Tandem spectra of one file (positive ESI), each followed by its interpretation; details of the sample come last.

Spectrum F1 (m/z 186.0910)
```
186.0916|0.58 = C12H12NO+ (precursor)
184.0750|0.28
158.0967|0.22 = C11H12N+
156.0804|0.41 = C11H10N+
143.0724|0.65 = C10H9N+•
142.0635|0.17
141.0692|0.11 = C11H9+
131.0700|0.12
130.0652|1.00 = C9H8N+
129.0697|0.10 = C10H9+
```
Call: The ion is C12H12NO+. RT 95 s.

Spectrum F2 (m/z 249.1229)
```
187.0942|0.06
186.0913|1.00 = C12H12NO+
184.0760|0.11 = C12H10NO+
131.0488|0.06 = C9H7O+
130.0651|0.11 = C9H8N+
121.0852|0.08
120.0803|0.97 = C8H10N+
107.0496|0.07 = C7H7O+
103.0536|0.17 = C8H7+
84.0437|0.08 = C4H6NO+
```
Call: The ion is C13H17N2O3+. This ion alone may not settle the call. RT 96 s.

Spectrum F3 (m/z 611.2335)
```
318.1142|0.20
317.1104|1.00 = C14H18N2NaO5+
300.0958|0.04
299.1004|0.14 = C14H16N2NaO4+
296.1304|0.07
295.1278|0.15 = C14H19N2O5+
188.0682|0.34 = C9H11NNaO2+
166.0860|0.32 = C9H12NO2+
152.0319|0.20 = C5H7NNaO3+
120.0795|0.09
```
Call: The ion is C28H36N4NaO10+. Likely class: Carboxylic acids and derivatives. RT 100 s.

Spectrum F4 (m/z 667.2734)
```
622.0272|0.34
394.0702|0.08
335.1414|0.11
334.1385|0.62 = C16H20N3O5+
225.0938|0.06
205.0973|0.45 = C11H13N2O2+
189.0721|0.09
188.0704|1.00 = C11H10NO2+
159.0893|0.05
147.0769|0.05 = C5H11N2O3+
```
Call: The ion is C32H39N6O10+. Likely class: Carboxylic acids and derivatives. RT 166 s.

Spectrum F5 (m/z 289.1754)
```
272.1498|0.05 = C13H22NO5+
226.1429|0.25 = C12H20NO3+
198.1496|0.12
180.1386|0.06 = C11H18NO+
160.1324|0.16 = C8H18NO2+
142.0474|0.06
130.0485|0.08
115.1302|0.06
114.1273|1.00 = C7H16N+
84.0447|0.17 = C4H6NO+
```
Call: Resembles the [M+H]+ spectrum of gamma-Glutamylleucine (CC(C)CC(NC(=O)CCC(N)C(=O)O)C(=O)O, m/z 261.1445); the precursor differs by +C2H4. Ion C13H25N2O5+, neutral C13H24N2O5. The scaffold is a hypothesis. RT 231 s.

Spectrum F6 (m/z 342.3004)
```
342.2996|0.30 = C20H40NO3+ (precursor)
324.2898|0.54 = C20H38NO2+
306.2786|1.00 = C20H36NO+
288.2689|0.17 = C20H34N+
276.2671|0.17 = C19H34N+
121.1004|0.16 = C9H13+
95.0856|0.33 = C7H11+
93.0694|0.30 = C7H9+
81.0701|0.22 = C6H9+
79.0539|0.22 = C6H7+
```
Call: Ion C20H40NO3+, likely [M+H]+ of C20H39NO3; structure open. RT 381 s.

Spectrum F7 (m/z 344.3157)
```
344.3180|0.16 = C20H42NO3+ (precursor)
327.3081|0.12
326.3042|0.41 = C20H40NO2+
309.2967|0.09
308.2943|1.00 = C20H38NO+
290.2830|0.20 = C20H36N+
278.2825|0.13 = C19H36N+
95.0854|0.09 = C7H11+
91.0536|0.07 = C7H7+
81.0688|0.07 = C6H9+
```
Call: Ion C20H42NO3+, likely [M+H]+ of C20H41NO3; structure open. RT 399 s.

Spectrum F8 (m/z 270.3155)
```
270.3153|1.00 = C18H40N+ (precursor)
188.2274|0.01
187.2249|0.03
186.2213|0.33 = C12H28N+
184.2050|0.03 = C12H26N+
139.0081|0.01
133.0988|0.01
125.0616|0.01
121.1022|0.01
102.1282|0.03 = C6H16N+
```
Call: The ion is C18H40N+. Likely class: Organonitrogen compounds. RT 401 s.

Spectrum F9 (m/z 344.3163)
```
344.3156|0.21 = C20H42NO3+ (precursor)
326.3051|0.52 = C20H40NO2+
309.2991|0.19
308.2953|1.00 = C20H38NO+
290.2844|0.25 = C20H36N+
278.2853|0.21
109.1010|0.12 = C8H13+
95.0854|0.26 = C7H11+
81.0704|0.13 = C6H9+
60.0449|0.12 = C2H6NO+
```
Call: Ion C20H42NO3+, likely [M+H]+ of C20H41NO3; structure open. RT 406 s.

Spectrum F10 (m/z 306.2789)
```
306.2791|1.00 = C20H36NO+ (precursor)
289.2512|0.07 = C20H33O+
263.2350|0.07
147.1152|0.05
123.0794|0.23 = C8H11O+
121.1013|0.06 = C9H13+
110.0592|0.14 = C6H8NO+
95.0845|0.08 = C7H11+
93.0687|0.07 = C7H9+
81.0714|0.06
```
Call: The ion is C20H36NO+. RT 409 s.

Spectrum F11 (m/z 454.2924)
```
314.2778|0.21
313.2730|1.00 = C19H37O3+
282.2784|0.17 = C18H36NO+
267.1240|0.03
239.2379|0.03
209.0783|0.04
193.0807|0.04
181.0847|0.03
155.0117|0.03
123.0423|0.05
```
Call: lysophosphatidylethanolamine; LPE 16:0; C21H44NO7P; [M+H]+. RT 415 s.

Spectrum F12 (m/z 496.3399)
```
496.3384|0.11 = C24H51NO7P+ (precursor)
478.3298|0.04 = C24H49NO6P+
313.2738|0.05 = C19H37O3+
258.1102|0.02
185.0753|0.06
184.0730|1.00 = C5H15NO4P+
166.0651|0.02
124.9999|0.09 = C2H6O4P+
104.1068|0.27 = C5H14NO+
86.0959|0.04
```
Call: Level 3: LPC 16:0 | C24H50NO7P | [M+H]+. RT 422 s.

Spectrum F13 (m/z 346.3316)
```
346.3324|0.16 = C20H44NO3+ (precursor)
328.3199|0.33 = C20H42NO2+
311.3114|0.23
310.3103|1.00 = C20H40NO+
298.3106|0.29 = C19H40NO+
293.2993|0.08
292.2991|0.36 = C20H38N+
282.3128|0.20
121.0997|0.08
95.0865|0.10
```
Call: Ion C20H44NO3+, likely [M+H]+ of C20H43NO3; structure open. RT 428 s.

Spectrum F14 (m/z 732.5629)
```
571.5122|0.16
570.5088|0.42 = C34H68NO5+
553.5018|0.37
552.4990|1.00 = C34H66NO4+
534.4880|0.18 = C34H64NO3+
298.2743|0.18 = C18H36NO2+
280.2637|0.35 = C18H34NO+
272.2580|0.09 = C16H34NO2+
263.2410|0.09
262.2531|0.26 = C18H32N+
```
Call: Ion C40H78NO10+, likely [M+H]+ of C40H77NO10; structure open. Likely class: Sphingolipids. RT 569 s.

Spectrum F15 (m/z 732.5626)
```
571.5123|0.15
570.5092|0.41 = C34H68NO5+
553.5021|0.38
552.4982|1.00 = C34H66NO4+
534.4882|0.20 = C34H64NO3+
298.2737|0.20 = C18H36NO2+
281.2652|0.08
280.2635|0.39 = C18H34NO+
272.2585|0.10 = C16H34NO2+
262.2530|0.33 = C18H32N+
```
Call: Ion C40H78NO10+, likely [M+H]+ of C40H77NO10; structure open. Likely class: Sphingolipids. RT 569 s.

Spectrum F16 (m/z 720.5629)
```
559.5144|0.15
558.5081|0.36 = C33H68NO5+
541.5031|0.40
540.4987|1.00 = C33H66NO4+
522.4893|0.22 = C33H64NO3+
286.2737|0.22 = C17H36NO2+
282.2786|0.27 = C18H36NO+
268.2642|0.43 = C17H34NO+
264.2677|0.11 = C18H34N+
250.2539|0.19
```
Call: Ion C39H78NO10+, likely [M+H]+ of C39H77NO10; structure open. RT 573 s.

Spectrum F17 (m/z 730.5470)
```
572.5255|0.36 = C34H70NO5+
555.5176|0.17
554.5148|1.00 = C34H68NO4+
551.4862|0.21
550.4832|0.54 = C34H64NO4+
536.5035|0.23 = C34H66NO3+
300.2896|0.24 = C18H38NO2+
282.2792|0.55 = C18H36NO+
278.2481|0.17 = C18H32NO+
264.2686|0.17 = C18H34N+
```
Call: Ion C40H76NO10+, likely [M+H]+ of C40H75NO10; structure open. RT 588 s.

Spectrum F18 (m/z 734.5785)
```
573.5288|0.15
572.5251|0.36 = C34H70NO5+
555.5179|0.37
554.5148|1.00 = C34H68NO4+
536.5042|0.22 = C34H66NO3+
300.2899|0.27 = C18H38NO2+
283.2821|0.12
282.2792|0.65 = C18H36NO+
265.2551|0.10
264.2686|0.24 = C18H34N+
```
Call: Ion C40H80NO10+, likely [M+H]+ of C40H79NO10; structure open. Likely class: Sphingolipids. RT 589 s.

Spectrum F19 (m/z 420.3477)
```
420.3469|1.00 = C26H46NO3+ (precursor)
402.3346|0.03 = C26H44NO2+
237.1087|0.02
139.0931|0.03
138.0907|0.23 = C8H12NO+
114.0910|0.04 = C6H12NO+
110.0960|0.06 = C7H12N+
109.1001|0.03 = C8H13+
97.0645|0.05 = C6H9O+
96.0807|0.06 = C6H10N+
```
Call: Ion C26H46NO3+, likely [M+H]+ of C26H45NO3; structure open. RT 590 s.

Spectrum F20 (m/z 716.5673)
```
555.5166|0.10
554.5137|0.27 = C34H68NO4+
538.5116|0.08
537.5068|0.38
536.5039|1.00 = C34H66NO3+
518.4917|0.08 = C34H64NO2+
282.2791|0.24 = C18H36NO+
272.2584|0.13 = C16H34NO2+
264.2682|0.12 = C18H34N+
262.2532|0.17 = C18H32N+
```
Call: Ion C40H78NO9+, likely [M+H]+ of C40H77NO9; structure open. Likely class: Sphingolipids. RT 599 s.

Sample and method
Study organism: Homo sapiens
Acquired on: maXis
Sample metadata: material: white.onions; method: C18 RP-UHPLC, positive polarity, Bruker maXis Impact; extract: ethanol
Dataset: CIAO C18-LC-MS/MS Positive Polarity
